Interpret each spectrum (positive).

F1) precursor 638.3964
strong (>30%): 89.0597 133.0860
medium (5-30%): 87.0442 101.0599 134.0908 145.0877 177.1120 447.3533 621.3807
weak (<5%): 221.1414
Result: C27H60NO15+; most likely C27H56O15 as [M+NH4]+. No structure assigned. Likely class: Glycerolipids. Observed at 182 s.
Peak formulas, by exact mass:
- m/z 177.1120 C8H17O4+
- m/z 133.0860 C6H13O3+
- m/z 101.0599 C5H9O2+
- m/z 89.0597 C4H9O2+
- m/z 87.0442 C4H7O2+
Chance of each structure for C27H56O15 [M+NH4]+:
- 0.11 OCCOCCOCCOCCOCCOCCOCCOCCOCCOCCOCCOCOCCOCCO
- 0.10 OCCOCCOCCOCCOCCOCCOCC(O)COCCOCCOCCOCCOCCOCCO (in silico)
- 0.79 something else

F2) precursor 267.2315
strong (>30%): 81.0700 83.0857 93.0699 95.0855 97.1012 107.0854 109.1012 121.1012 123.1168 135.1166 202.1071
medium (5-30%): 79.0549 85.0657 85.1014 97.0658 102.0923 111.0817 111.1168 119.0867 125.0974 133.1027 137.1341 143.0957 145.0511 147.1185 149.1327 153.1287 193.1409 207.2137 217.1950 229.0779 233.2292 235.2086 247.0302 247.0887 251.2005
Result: Composition C17H31O2+; not identified further. Observed at 182 s.
Peak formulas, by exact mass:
- m/z 251.2005 C16H27O2+ (loss of CH4)
- m/z 217.1950 C16H25+ (loss of CH6O2)
- m/z 149.1327 C11H17+ (loss of C6H14O2)
- m/z 111.1168 C8H15+ (loss of C9H16O2)
- m/z 109.1012 C8H13+ (loss of C9H18O2)
- m/z 107.0854 C8H11+ (loss of C9H20O2)
- m/z 97.1012 C7H13+ (loss of C10H18O2)
- m/z 97.0658 C6H9O+ (loss of C11H22O)
- m/z 95.0855 C7H11+ (loss of C10H20O2)
- m/z 93.0699 C7H9+ (loss of C10H22O2)
- m/z 85.1014 C6H13+ (loss of C11H18O2)
- m/z 85.0657 C5H9O+ (loss of C12H22O)
- m/z 83.0857 C6H11+ (loss of C11H20O2)
- m/z 81.0700 C6H9+ (loss of C11H22O2)
- m/z 79.0549 C6H7+ (loss of C11H24O2)

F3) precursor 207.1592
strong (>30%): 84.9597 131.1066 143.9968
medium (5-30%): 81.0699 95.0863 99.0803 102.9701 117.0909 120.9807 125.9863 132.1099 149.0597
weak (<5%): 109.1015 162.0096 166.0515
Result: C10H23O4+; most likely C10H22O4 as [M+H]+. No structure assigned. Likely class: Organooxygen compounds. Observed at 184 s.
Peak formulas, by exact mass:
- m/z 131.1066 C7H15O2+ (loss of C3H8O2)
- m/z 117.0909 C6H13O2+ (loss of C4H10O2)
- m/z 109.1015 C8H13+ (loss of C2H10O4)
- m/z 99.0803 C6H11O+ (loss of C4H12O3)
- m/z 95.0863 C7H11+ (loss of C3H12O4)
- m/z 81.0699 C6H9+ (loss of C4H14O4)
Chance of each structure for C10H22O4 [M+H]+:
- 0.10 COCC(C)OCC(C)OCC(C)O
- 0.09 3-[3-(3-methoxypropoxy)propoxy]propan-1-ol, COCCCOCCCOCCCO
- 0.81 something else

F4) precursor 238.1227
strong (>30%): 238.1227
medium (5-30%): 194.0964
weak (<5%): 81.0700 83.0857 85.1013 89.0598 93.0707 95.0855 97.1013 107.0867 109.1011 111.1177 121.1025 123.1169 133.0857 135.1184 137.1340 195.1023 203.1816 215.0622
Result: Ion formula probably C16H16NO+. Observed at 185 s.
Peak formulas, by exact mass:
- m/z 238.1227 precursor
- m/z 194.0964 C14H12N+ (loss of C2H4O)
- m/z 95.0855 C7H11+ (loss of C9H5NO)
- m/z 93.0707 C7H9+ (loss of C9H7NO)
- m/z 83.0857 C6H11+ (loss of C10H5NO)
- m/z 81.0700 C6H9+ (loss of C10H7NO)

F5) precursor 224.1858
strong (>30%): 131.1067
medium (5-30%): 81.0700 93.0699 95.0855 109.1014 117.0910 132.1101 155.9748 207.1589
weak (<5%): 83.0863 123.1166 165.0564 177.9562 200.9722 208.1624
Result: C10H26NO4+; most likely C10H22O4 as [M+NH4]+. No structure assigned. Likely class: Organooxygen compounds. Observed at 185 s.
Peak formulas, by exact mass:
- m/z 207.1589 C10H23O4+ (loss of NH3)
- m/z 131.1067 C7H15O2+ (loss of C3H11NO2)
- m/z 117.0910 C6H13O2+ (loss of C4H13NO2)
- m/z 109.1014 C8H13+ (loss of C2H13NO4)
- m/z 95.0855 C7H11+ (loss of C3H15NO4)
- m/z 93.0699 C7H9+ (loss of C3H17NO4)
- m/z 81.0700 C6H9+ (loss of C4H17NO4)
Chance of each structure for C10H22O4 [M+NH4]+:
- 0.14 COCC(C)OCC(C)OCC(C)O
- 0.05 3-[3-(3-methoxypropoxy)propoxy]propan-1-ol, COCCCOCCCOCCCO
- 0.81 something else

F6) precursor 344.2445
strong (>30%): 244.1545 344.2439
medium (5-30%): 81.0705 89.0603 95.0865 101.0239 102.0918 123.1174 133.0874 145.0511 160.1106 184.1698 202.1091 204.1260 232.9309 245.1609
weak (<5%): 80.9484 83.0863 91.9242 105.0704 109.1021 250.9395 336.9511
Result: C18H34NO5+; most likely C18H33NO5 as [M+H]+. No structure assigned. Likely class: Fatty Acyls. Observed at 189 s.
Peak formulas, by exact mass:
- m/z 344.2439 precursor
- m/z 244.1545 C12H22NO4+ (loss of C6H12O)
- m/z 184.1698 C11H22NO+ (loss of C7H12O4)
- m/z 109.1021 C8H13+
- m/z 105.0704 C8H9+
- m/z 102.0918 C5H12NO+
- m/z 101.0239 C4H5O3+
- m/z 95.0865 C7H11+
- m/z 83.0863 C6H11+
- m/z 81.0705 C6H9+
Chance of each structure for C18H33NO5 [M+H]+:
- 0.08 CC(C)OC(=O)CCC(=O)OCCN1C(C)(C)CC(O)CC1(C)C (in silico)
- 0.06 COC(C)C(=O)CCC(=O)OCCN1C(C)(C)CC(O)CC1(C)C
- 0.04 CCCOC(=O)CCC(=O)OCCN1C(C)(C)CC(O)CC1(C)C (in silico)
- 0.82 something else

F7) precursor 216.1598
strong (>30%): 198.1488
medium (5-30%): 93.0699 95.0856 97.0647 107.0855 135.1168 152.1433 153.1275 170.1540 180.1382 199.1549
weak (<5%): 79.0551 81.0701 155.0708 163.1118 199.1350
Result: C11H22NO3+; most likely C11H21NO3 as [M+H]+. No structure assigned. Observed at 217 s.
Peak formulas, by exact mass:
- m/z 198.1488 C11H20NO2+ (loss of H2O)
- m/z 180.1382 C11H18NO+ (loss of 2 H2O)
- m/z 170.1540 C10H20NO+ (loss of CH2O2)
- m/z 163.1118 C11H15O+ (loss of 2 H2O + NH3)
- m/z 153.1275 C10H17O+ (loss of CH5NO2)
- m/z 152.1433 C10H18N+ (loss of CH2O2 + H2O)
- m/z 107.0855 C8H11+ (loss of C3H11NO3)
- m/z 97.0647 C6H9O+ (loss of C5H13NO2)
- m/z 95.0856 C7H11+ (loss of C4H11NO3)
- m/z 93.0699 C7H9+ (loss of C4H13NO3)
- m/z 81.0701 C6H9+ (loss of C5H13NO3)
Chance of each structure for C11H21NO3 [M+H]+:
- 0.19 11-amino-11-oxoundecanoic acid, NC(=O)CCCCCCCCCC(=O)O (in silico)
- 0.03 11-amino-2-oxoundecanoic acid, NCCCCCCCCCC(=O)C(=O)O
- 0.78 something else

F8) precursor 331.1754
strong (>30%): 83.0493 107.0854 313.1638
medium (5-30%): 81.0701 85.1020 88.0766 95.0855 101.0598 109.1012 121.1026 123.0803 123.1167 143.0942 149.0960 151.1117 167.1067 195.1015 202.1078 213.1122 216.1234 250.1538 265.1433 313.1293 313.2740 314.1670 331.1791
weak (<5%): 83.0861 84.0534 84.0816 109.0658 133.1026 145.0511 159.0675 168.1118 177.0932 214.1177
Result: Composition C16H27O7+; not identified further. Observed at 218 s.
Peak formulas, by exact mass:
- m/z 331.1791 precursor
- m/z 313.1638 C16H25O6+ (loss of H2O)
- m/z 265.1433 C15H21O4+ (loss of CH6O3)
- m/z 213.1122 C11H17O4+ (loss of C5H10O3)
- m/z 195.1015 C11H15O3+ (loss of C5H12O4)
- m/z 167.1067 C10H15O2+ (loss of C6H12O5)
- m/z 151.1117 C10H15O+ (loss of C6H12O6)
- m/z 149.0960 C10H13O+ (loss of C6H14O6)
- m/z 123.0803 C8H11O+
- m/z 109.1012 C8H13+
- m/z 109.0658 C7H9O+
- m/z 107.0854 C8H11+
- m/z 101.0598 C5H9O2+
- m/z 95.0855 C7H11+
- m/z 85.1020 C6H13+
- m/z 83.0493 C5H7O+
- m/z 81.0701 C6H9+

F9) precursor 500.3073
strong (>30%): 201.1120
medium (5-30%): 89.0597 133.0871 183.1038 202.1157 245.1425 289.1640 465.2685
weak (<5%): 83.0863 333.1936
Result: C22H46NO11+; most likely C22H42O11 as [M+NH4]+. No structure assigned. Observed at 221 s.
Peak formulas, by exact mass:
- m/z 465.2685 C22H41O10+ (loss of H2O + NH3)
- m/z 245.1425 C15H19NO2+•
- m/z 201.1120 C10H17O4+
- m/z 89.0597 C4H9O2+
- m/z 83.0863 C6H11+

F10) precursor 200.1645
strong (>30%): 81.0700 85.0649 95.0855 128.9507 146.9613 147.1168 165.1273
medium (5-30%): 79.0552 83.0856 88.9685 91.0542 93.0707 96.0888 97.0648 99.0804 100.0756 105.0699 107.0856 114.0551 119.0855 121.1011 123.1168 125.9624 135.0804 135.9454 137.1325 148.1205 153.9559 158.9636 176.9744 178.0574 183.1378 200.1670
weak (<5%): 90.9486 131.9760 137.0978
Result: Composition C11H22NO2+; not identified further. Observed at 227 s.
Peak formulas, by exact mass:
- m/z 183.1378 C11H19O2+ (loss of NH3)
- m/z 165.1273 C11H17O+ (loss of H2O + NH3)
- m/z 147.1168 C11H15+ (loss of 2 H2O + NH3)
- m/z 137.1325 C10H17+ (loss of CH5NO2)
- m/z 119.0855 C9H11+ (loss of C2H11NO2)
- m/z 114.0551 C5H8NO2+ (loss of C6H14)
- m/z 107.0856 C8H11+ (loss of C3H11NO2)
- m/z 105.0699 C8H9+ (loss of C3H13NO2)
- m/z 100.0756 C5H10NO+ (loss of C6H12O)
- m/z 99.0804 C6H11O+ (loss of C5H11NO)
- m/z 97.0648 C6H9O+ (loss of C5H13NO)
- m/z 95.0855 C7H11+ (loss of C4H11NO2)
- m/z 93.0707 C7H9+ (loss of C4H13NO2)
- m/z 91.0542 C7H7+ (loss of C4H15NO2)
- m/z 85.0649 C5H9O+ (loss of C6H13NO)
- m/z 83.0856 C6H11+ (loss of C5H11NO2)
- m/z 81.0700 C6H9+ (loss of C5H13NO2)
- m/z 79.0552 C6H7+ (loss of C5H15NO2)

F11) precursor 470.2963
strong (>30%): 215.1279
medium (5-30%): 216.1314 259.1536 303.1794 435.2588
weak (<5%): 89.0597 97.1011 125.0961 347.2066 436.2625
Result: C21H44NO10+; most likely C21H40O10 as [M+NH4]+. No structure assigned. Observed at 233 s.
Peak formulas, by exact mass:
- m/z 435.2588 C21H39O9+ (loss of H2O + NH3)
- m/z 215.1279 C11H19O4+
- m/z 125.0961 C8H13O+
- m/z 97.1011 C7H13+
- m/z 89.0597 C4H9O2+
Chance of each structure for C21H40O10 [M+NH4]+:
- 0.21 O=C(O)CCCCCCCC(=O)OCCOCCOCCOCCOCCOCCO (in silico)
- 0.79 something else

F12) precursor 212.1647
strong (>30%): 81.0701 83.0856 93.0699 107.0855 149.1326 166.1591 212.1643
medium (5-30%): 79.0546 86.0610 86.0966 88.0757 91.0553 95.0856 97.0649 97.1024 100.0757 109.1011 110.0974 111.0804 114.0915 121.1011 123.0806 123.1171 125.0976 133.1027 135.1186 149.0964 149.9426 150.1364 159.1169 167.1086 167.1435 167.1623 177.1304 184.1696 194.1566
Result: Composition C12H22NO2+; not identified further. Observed at 235 s.
Peak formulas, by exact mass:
- m/z 212.1643 precursor
- m/z 184.1696 C11H22NO+ (loss of CO)
- m/z 167.1435 C11H19O+ (loss of CH3NO)
- m/z 166.1591 C11H20N+ (loss of CH2O2)
- m/z 159.1169 C12H15+ (loss of 2 H2O + NH3)
- m/z 149.1326 C11H17+ (loss of CH5NO2)
- m/z 149.0964 C10H13O+ (loss of C2H9NO)
- m/z 123.0806 C8H11O+ (loss of C4H11NO)
- m/z 114.0915 C6H12NO+ (loss of C6H10O)
- m/z 111.0804 C7H11O+ (loss of C5H11NO)
- m/z 110.0974 C7H12N+ (loss of C5H10O2)
- m/z 109.1011 C8H13+ (loss of C4H9NO2)
- m/z 107.0855 C8H11+ (loss of C4H11NO2)
- m/z 100.0757 C5H10NO+ (loss of C7H12O)
- m/z 97.0649 C6H9O+ (loss of C6H13NO)
- m/z 95.0856 C7H11+ (loss of C5H11NO2)
- m/z 93.0699 C7H9+ (loss of C5H13NO2)
- m/z 88.0757 C4H10NO+ (loss of C8H12O)
- m/z 86.0966 C5H12N+ (loss of C7H10O2)
- m/z 86.0610 C4H8NO+ (loss of C8H14O)
- m/z 83.0856 C6H11+ (loss of C6H11NO2)
- m/z 81.0701 C6H9+ (loss of C6H13NO2)
- m/z 79.0546 C6H7+ (loss of C6H15NO2)

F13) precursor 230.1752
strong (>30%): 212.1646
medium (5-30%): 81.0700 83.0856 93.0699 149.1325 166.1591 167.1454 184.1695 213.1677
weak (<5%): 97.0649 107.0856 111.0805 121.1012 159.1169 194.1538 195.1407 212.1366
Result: C12H24NO3+; most likely C12H23NO3 as [M+H]+. No structure assigned. Likely class: Fatty Acyls. Observed at 237 s.
Peak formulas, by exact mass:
- m/z 212.1646 C12H22NO2+ (loss of H2O)
- m/z 184.1695 C11H22NO+ (loss of CH2O2)
- m/z 166.1591 C11H20N+ (loss of CH2O2 + H2O)
- m/z 149.1325 C11H17+ (loss of CH7NO3)
- m/z 111.0805 C7H11O+ (loss of C5H13NO2)
- m/z 107.0856 C8H11+ (loss of C4H13NO3)
- m/z 93.0699 C7H9+ (loss of C5H15NO3)
- m/z 83.0856 C6H11+ (loss of C6H13NO3)
- m/z 81.0700 C6H9+ (loss of C6H15NO3)
Chance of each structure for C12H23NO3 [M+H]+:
- 0.21 12-amino-12-oxododecanoic acid, NC(=O)CCCCCCCCCCC(=O)O (in silico)
- 0.79 something else

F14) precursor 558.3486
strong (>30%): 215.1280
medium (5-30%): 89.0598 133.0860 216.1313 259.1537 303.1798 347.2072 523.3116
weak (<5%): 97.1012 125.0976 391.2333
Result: C25H52NO12+; most likely C25H48O12 as [M+NH4]+. No structure assigned. Observed at 237 s.
Peak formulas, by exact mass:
- m/z 523.3116 C25H47O11+ (loss of H2O + NH3)
- m/z 303.1798 C15H27O6+
- m/z 259.1537 C13H23O5+
- m/z 215.1280 C11H19O4+
- m/z 133.0860 C6H13O3+
- m/z 89.0598 C4H9O2+
Chance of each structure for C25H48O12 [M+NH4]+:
- 0.13 O=C(O)CCCCCCCC(=O)OCCOCCOCCOCCOCCOCCOCCOCCO (in silico)
- 0.09 O=C(CCCCCCCC(=O)OCCOCCOCCOCCO)OCCOCCOCCOCCO (in silico)
- 0.78 something else

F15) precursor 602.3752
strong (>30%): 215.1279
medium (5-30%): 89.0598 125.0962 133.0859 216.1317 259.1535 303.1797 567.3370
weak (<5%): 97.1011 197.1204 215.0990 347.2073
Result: C27H56NO13+; most likely C27H52O13 as [M+NH4]+. No structure assigned. Observed at 239 s.
Peak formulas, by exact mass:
- m/z 567.3370 C27H51O12+ (loss of H2O + NH3)
- m/z 303.1797 C15H27O6+
- m/z 259.1535 C13H23O5+
- m/z 215.1279 C11H19O4+
- m/z 133.0859 C6H13O3+
- m/z 125.0962 C8H13O+
- m/z 97.1011 C7H13+
- m/z 89.0598 C4H9O2+
Chance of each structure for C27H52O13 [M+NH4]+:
- 0.15 O=C(O)CCCCCCCC(=O)OCCOCCOCCOCCOCCOCCOCCOCCOCCO (in silico)
- 0.07 O=C(CCCCCCCC(=O)OCCOCCOCCOCCOCCO)OCCOCCOCCOCCO (in silico)
- 0.78 something else

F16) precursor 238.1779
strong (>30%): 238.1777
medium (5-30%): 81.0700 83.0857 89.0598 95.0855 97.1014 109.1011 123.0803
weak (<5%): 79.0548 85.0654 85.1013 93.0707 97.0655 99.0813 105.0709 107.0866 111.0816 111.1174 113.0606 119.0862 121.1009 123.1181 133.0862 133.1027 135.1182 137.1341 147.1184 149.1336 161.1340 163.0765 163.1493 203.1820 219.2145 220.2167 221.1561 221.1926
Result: Composition C12H25NNaO2+; not identified further. This ion alone may not settle the call. Observed at 240 s.
Peak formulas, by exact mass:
- m/z 238.1777 precursor
- m/z 123.0803 C8H11O+ (loss of C4H14NNaO)
- m/z 119.0862 C9H11+ (loss of C3H14NNaO2)
- m/z 113.0606 C6H9O2+ (loss of C6H16NNa)
- m/z 111.1174 C8H15+ (loss of C4H10NNaO2)
- m/z 109.1011 C8H13+ (loss of C4H12NNaO2)
- m/z 107.0866 C8H11+ (loss of C4H14NNaO2)
- m/z 105.0709 C8H9+ (loss of C4H16NNaO2)
- m/z 99.0813 C6H11O+ (loss of C6H14NNaO)
- m/z 97.1014 C7H13+ (loss of C5H12NNaO2)
- m/z 97.0655 C6H9O+ (loss of C6H16NNaO)
- m/z 95.0855 C7H11+ (loss of C5H14NNaO2)
- m/z 93.0707 C7H9+ (loss of C5H16NNaO2)
- m/z 85.1013 C6H13+ (loss of C6H12NNaO2)
- m/z 85.0654 C5H9O+ (loss of C7H16NNaO)
- m/z 83.0857 C6H11+ (loss of C6H14NNaO2)
- m/z 81.0700 C6H9+ (loss of C6H16NNaO2)
- m/z 79.0548 C6H7+ (loss of C6H18NNaO2)

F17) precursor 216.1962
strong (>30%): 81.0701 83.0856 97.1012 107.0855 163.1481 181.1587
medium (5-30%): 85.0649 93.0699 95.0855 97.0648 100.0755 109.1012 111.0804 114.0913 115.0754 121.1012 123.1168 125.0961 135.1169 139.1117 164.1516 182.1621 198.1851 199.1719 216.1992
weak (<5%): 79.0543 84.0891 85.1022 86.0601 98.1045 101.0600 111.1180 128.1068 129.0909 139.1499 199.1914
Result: Composition C12H26NO2+; not identified further. Observed at 240 s.
Peak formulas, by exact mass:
- m/z 198.1851 C12H24NO+ (loss of H2O)
- m/z 181.1587 C12H21O+ (loss of H2O + NH3)
- m/z 163.1481 C12H19+ (loss of 2 H2O + NH3)
- m/z 139.1117 C9H15O+ (loss of C3H11NO)
- m/z 129.0909 C7H13O2+ (loss of C5H13N)
- m/z 115.0754 C6H11O2+ (loss of C6H15N)
- m/z 114.0913 C6H12NO+ (loss of C6H14O)
- m/z 111.0804 C7H11O+ (loss of C5H15NO)
- m/z 109.1012 C8H13+ (loss of C4H13NO2)
- m/z 107.0855 C8H11+ (loss of C4H15NO2)
- m/z 100.0755 C5H10NO+ (loss of C7H16O)
- m/z 97.1012 C7H13+ (loss of C5H13NO2)
- m/z 97.0648 C6H9O+ (loss of C6H17NO)
- m/z 95.0855 C7H11+ (loss of C5H15NO2)
- m/z 93.0699 C7H9+ (loss of C5H17NO2)
- m/z 86.0601 C4H8NO+ (loss of C8H18O)
- m/z 85.0649 C5H9O+ (loss of C7H17NO)
- m/z 83.0856 C6H11+ (loss of C6H15NO2)
- m/z 81.0701 C6H9+ (loss of C6H17NO2)
- m/z 79.0543 C6H7+ (loss of C6H19NO2)

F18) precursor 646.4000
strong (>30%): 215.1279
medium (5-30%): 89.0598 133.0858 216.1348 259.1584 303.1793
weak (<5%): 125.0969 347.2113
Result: C29H60NO14+; most likely C29H56O14 as [M+NH4]+. No structure assigned. Observed at 241 s.
Peak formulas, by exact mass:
- m/z 303.1793 C15H27O6+
- m/z 215.1279 C11H19O4+
- m/z 133.0858 C6H13O3+
- m/z 125.0969 C8H13O+
- m/z 89.0598 C4H9O2+
Chance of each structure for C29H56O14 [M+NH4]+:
- 0.16 O=C(O)CCCCCCCC(=O)OCCOCCOCCOCCOCCOCCOCCOCCOCCOCCO (in silico)
- 0.84 something else

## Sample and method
Organisms in the study include: Homo sapiens, Propionibacterium acnes
Acquired on: Q Exactive
Preparation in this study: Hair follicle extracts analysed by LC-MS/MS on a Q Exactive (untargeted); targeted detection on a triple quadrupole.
Material: hair follicle extract
Study: hair follicles propimycin detection
Keywords: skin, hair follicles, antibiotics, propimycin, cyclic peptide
